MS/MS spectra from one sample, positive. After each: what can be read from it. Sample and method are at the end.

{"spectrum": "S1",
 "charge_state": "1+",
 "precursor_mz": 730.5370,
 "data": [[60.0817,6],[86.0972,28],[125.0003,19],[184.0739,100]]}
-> Level 3: PC 32:2 | C40H76NO8P | [M+H]+. Only the total of carbons and double bonds is known. Elutes at 3.7 min.
Peaks:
60.0817 C3H10N+
86.0972 C5H12N+
125.0003 C2H6O4P+
184.0739 C5H15NO4P+

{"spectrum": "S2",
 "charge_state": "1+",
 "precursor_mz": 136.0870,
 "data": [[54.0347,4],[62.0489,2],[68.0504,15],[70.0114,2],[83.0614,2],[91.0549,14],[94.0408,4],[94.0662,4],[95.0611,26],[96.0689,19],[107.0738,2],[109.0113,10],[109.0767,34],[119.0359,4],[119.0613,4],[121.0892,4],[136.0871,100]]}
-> Composition C7H10N3+; not identified further. Confidence 1.00. Elutes at 3.7 min.
Peaks:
54.0347 C3H4N+ (C4H6N2 lost)
68.0504 C4H6N+ (C3H4N2 lost)
83.0614 C4H7N2+ (C3H3N lost)
94.0408 C4H4N3+ (C3H6 lost)
94.0662 C6H8N+ (CH2N2 lost)
95.0611 C5H7N2+ (C2H3N lost)
109.0767 C6H9N2+ (HCN lost)
119.0613 C7H7N2+ (NH3 lost)
136.0871 C7H10N3+ (precursor)

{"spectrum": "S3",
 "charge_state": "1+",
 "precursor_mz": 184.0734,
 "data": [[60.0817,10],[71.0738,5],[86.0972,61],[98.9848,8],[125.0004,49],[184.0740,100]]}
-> Composition C5H15NO4P+; not identified further. May be an in-source fragment. Confidence 1.00. Elutes at 3.7 min.
Peaks:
60.0817 C3H10N+
86.0972 C5H12N+ (H3PO4 lost)
98.9848 H4O4P+ (C5H11N lost)
125.0004 C2H6O4P+ (C3H9N lost)
184.0740 C5H15NO4P+ (precursor)

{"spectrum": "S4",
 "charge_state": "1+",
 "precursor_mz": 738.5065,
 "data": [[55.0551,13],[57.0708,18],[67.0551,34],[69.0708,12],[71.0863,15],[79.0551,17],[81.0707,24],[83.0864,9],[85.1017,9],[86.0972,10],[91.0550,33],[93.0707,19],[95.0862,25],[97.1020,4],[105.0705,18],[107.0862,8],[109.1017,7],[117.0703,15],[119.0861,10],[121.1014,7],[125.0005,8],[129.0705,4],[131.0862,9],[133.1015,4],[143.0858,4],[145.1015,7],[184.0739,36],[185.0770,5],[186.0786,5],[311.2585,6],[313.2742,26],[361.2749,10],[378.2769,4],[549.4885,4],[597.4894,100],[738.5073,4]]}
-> Composition C39H74NNaO8P+; not identified further. Likely class: Glycerophospholipids. Another ion of the same compound would help confirm this. Confidence 0.93. Elutes at 3.7 min.
Peaks:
55.0551 C4H7+
57.0708 C4H9+
67.0551 C5H7+
69.0708 C5H9+
71.0863 C5H11+
79.0551 C6H7+
81.0707 C6H9+
83.0864 C6H11+
85.1017 C6H13+
86.0972 C5H12N+
91.0550 C7H7+
93.0707 C7H9+
95.0862 C7H11+
97.1020 C7H13+
105.0705 C8H9+
107.0862 C8H11+
109.1017 C8H13+
117.0703 C9H9+
119.0861 C9H11+
121.1014 C9H13+
129.0705 C10H9+
131.0862 C10H11+
133.1015 C10H13+
143.0858 C11H11+
145.1015 C11H13+
311.2585 C17H36NaO3+
549.4885 C33H66NaO4+
738.5073 C39H74NNaO8P+ (precursor)

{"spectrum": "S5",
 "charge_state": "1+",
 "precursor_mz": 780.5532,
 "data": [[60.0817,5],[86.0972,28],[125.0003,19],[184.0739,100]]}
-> Fragments are those of a phosphatidylcholine. Mass fits PC 36:5, C44H78NO8P, as [M+H]+. Elutes at 3.7 min.
Peaks:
60.0817 C3H10N+
86.0972 C5H12N+
125.0003 C2H6O4P+
184.0739 C5H15NO4P+

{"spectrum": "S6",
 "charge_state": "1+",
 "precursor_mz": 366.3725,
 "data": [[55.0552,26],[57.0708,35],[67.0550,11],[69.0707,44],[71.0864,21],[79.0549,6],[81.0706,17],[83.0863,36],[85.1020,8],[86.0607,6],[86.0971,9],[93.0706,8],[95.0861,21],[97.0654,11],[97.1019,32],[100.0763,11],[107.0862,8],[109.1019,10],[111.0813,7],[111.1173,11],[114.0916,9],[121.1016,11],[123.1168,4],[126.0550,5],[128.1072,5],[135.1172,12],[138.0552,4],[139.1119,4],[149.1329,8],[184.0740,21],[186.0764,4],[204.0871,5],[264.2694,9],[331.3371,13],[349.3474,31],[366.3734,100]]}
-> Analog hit: FA 22:1 amide | [M+H]+ | delta +28.0313 | +C2H4. (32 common, 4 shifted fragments) Likely C24H47NO, observed as [M+H]+. Reads as C2H4 more (chain two carbons longer, or two methyls). Treat the relationship as a lead only. Elutes at 3.7 min.
Peaks:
55.0552 C4H7+
57.0708 C4H9+
67.0550 C5H7+
69.0707 C5H9+
71.0864 C5H11+
79.0549 C6H7+
81.0706 C6H9+
83.0863 C6H11+
85.1020 C6H13+
86.0607 C4H8NO+
93.0706 C7H9+
95.0861 C7H11+
97.0654 C6H9O+
97.1019 C7H13+
100.0763 C5H10NO+
107.0862 C8H11+
109.1019 C8H13+
111.0813 C7H11O+
111.1173 C8H15+
114.0916 C6H12NO+
121.1016 C9H13+
123.1168 C9H15+
128.1072 C7H14NO+
135.1172 C10H15+
139.1119 C9H15O+
149.1329 C11H17+
331.3371 C24H43+ (H2O + NH3 lost)
349.3474 C24H45O+ (NH3 lost)
366.3734 C24H48NO+ (precursor)

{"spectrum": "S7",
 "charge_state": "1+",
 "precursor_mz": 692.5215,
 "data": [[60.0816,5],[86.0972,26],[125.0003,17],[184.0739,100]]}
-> [M+H]+ of PC 29:0, C37H74NO8P (rule-based lipid annotation). Sum composition; the individual chains are not resolved. Elutes at 3.7 min.
Peaks:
60.0816 C3H10N+
86.0972 C5H12N+
125.0003 C2H6O4P+
184.0739 C5H15NO4P+

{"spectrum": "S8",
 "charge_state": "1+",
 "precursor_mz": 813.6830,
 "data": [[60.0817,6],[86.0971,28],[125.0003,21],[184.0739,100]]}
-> sphingomyelin; SM 42:2;O2; C47H93N2O6P; [M+H]+. Only the total of carbons and double bonds is known. Elutes at 3.7 min.
Peaks:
60.0817 C3H10N+
86.0971 C5H12N+
125.0003 C2H6O4P+
184.0739 C5H15NO4P+

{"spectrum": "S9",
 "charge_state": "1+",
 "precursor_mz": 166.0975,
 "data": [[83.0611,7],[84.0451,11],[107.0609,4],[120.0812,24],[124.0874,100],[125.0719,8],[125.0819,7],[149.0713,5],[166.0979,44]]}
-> Ion C8H12N3O+, likely [M+H]+ of C8H11N3O; structure open. Confidence 0.85. Elutes at 3.7 min.
Peaks:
83.0611 C4H7N2+ (C4H5NO lost)
84.0451 C4H6NO+ (C4H6N2 lost)
107.0609 C6H7N2+ (C2H5NO lost)
124.0874 C6H10N3+ (C2H2O lost)
125.0719 C6H9N2O+ (C2H3N lost)
149.0713 C8H9N2O+ (NH3 lost)
166.0979 C8H12N3O+ (precursor)

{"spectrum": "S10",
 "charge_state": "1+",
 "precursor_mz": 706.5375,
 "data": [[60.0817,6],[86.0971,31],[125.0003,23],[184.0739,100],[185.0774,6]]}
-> Level 3: PC 30:0 | C38H76NO8P | [M+H]+. Sum composition; the individual chains are not resolved. Elutes at 3.8 min.
Peaks:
60.0817 C3H10N+
86.0971 C5H12N+
125.0003 C2H6O4P+
184.0739 C5H15NO4P+

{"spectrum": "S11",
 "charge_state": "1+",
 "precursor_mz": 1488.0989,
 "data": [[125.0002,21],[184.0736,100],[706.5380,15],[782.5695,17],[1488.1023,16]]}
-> Tentative composition C82H157N2O16P2+. Elutes at 3.8 min.
Peaks:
125.0002 C2H6O4P+
184.0736 C5H15NO4P+
1488.1023 C82H157N2O16P2+ (precursor)

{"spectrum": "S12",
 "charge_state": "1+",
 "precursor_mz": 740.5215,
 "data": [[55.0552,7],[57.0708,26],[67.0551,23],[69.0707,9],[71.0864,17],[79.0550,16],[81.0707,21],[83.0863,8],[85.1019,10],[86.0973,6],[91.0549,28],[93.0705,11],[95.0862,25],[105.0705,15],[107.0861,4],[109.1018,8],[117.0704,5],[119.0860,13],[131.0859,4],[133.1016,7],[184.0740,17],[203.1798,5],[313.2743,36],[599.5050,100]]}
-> Composition C41H75NO8P+; not identified further. Confidence 1.00. Elutes at 3.9 min.
Peaks:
55.0552 C4H7+
57.0708 C4H9+
67.0551 C5H7+
69.0707 C5H9+
71.0864 C5H11+
79.0550 C6H7+
81.0707 C6H9+
83.0863 C6H11+
85.1019 C6H13+
86.0973 C5H12N+
91.0549 C7H7+
93.0705 C7H9+
95.0862 C7H11+
105.0705 C8H9+
107.0861 C8H11+
109.1018 C8H13+
117.0704 C9H9+
119.0860 C9H11+
131.0859 C10H11+
133.1016 C10H13+
184.0740 C5H15NO4P+
203.1798 C15H23+
313.2743 C19H37O3+
599.5050 C39H67O4+

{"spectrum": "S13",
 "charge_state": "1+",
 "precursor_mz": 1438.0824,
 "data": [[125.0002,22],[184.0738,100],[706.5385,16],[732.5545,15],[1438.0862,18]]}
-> Not annotated. Elutes at 3.9 min.

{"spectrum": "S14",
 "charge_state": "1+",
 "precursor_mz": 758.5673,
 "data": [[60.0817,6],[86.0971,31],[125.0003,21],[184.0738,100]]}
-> phosphatidylcholine; PC 34:2; C42H80NO8P; [M+H]+. Sum composition; the individual chains are not resolved. Elutes at 3.9 min.
Peaks:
60.0817 C3H10N+
86.0971 C5H12N+
125.0003 C2H6O4P+
184.0738 C5H15NO4P+

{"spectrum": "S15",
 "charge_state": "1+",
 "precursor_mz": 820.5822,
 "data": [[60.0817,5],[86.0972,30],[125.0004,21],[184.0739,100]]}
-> Composition C47H83NO8P+; not identified further. Likely class: Glycerophospholipids. Confidence 0.99. Elutes at 3.9 min.
Peaks:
60.0817 C3H10N+
86.0972 C5H12N+
125.0004 C2H6O4P+
184.0739 C5H15NO4P+

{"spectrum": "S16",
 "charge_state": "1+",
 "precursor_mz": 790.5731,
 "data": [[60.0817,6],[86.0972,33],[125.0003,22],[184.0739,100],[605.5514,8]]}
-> ether phosphatidylcholine; PC O-38:7; C46H80NO7P; [M+H]+. Only the total of carbons and double bonds is known. Elutes at 3.9 min.
Peaks:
60.0817 C3H10N+
86.0972 C5H12N+
125.0003 C2H6O4P+
184.0739 C5H15NO4P+
605.5514 C39H73O4+

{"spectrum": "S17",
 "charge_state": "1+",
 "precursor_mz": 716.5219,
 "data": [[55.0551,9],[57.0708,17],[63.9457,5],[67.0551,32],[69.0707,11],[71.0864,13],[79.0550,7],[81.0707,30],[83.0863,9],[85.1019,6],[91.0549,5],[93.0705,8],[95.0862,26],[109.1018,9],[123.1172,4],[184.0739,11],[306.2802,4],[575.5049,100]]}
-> Composition C39H75NO8P+; not identified further. Likely class: Glycerophospholipids. Confidence 1.00. Elutes at 3.9 min.
Peaks:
55.0551 C4H7+
57.0708 C4H9+
67.0551 C5H7+
69.0707 C5H9+
71.0864 C5H11+
79.0550 C6H7+
81.0707 C6H9+
83.0863 C6H11+
85.1019 C6H13+
91.0549 C7H7+
93.0705 C7H9+
95.0862 C7H11+
109.1018 C8H13+
123.1172 C9H15+
184.0739 C5H15NO4P+
306.2802 C20H36NO+
575.5049 C37H67O4+

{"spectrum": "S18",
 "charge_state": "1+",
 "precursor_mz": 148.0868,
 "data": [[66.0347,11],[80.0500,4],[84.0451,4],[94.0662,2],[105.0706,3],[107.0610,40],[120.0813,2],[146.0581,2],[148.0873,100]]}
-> Composition C8H10N3+; not identified further. Confidence 1.00. Elutes at 3.9 min.
Peaks:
66.0347 C4H4N+ (C4H6N2 lost)
80.0500 C5H6N+ (C3H4N2 lost)
94.0662 C6H8N+ (C2H2N2 lost)
107.0610 C6H7N2+ (C2H3N lost)
148.0873 C8H10N3+ (precursor)

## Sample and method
Mass spectrometer: Q Exactive Plus
This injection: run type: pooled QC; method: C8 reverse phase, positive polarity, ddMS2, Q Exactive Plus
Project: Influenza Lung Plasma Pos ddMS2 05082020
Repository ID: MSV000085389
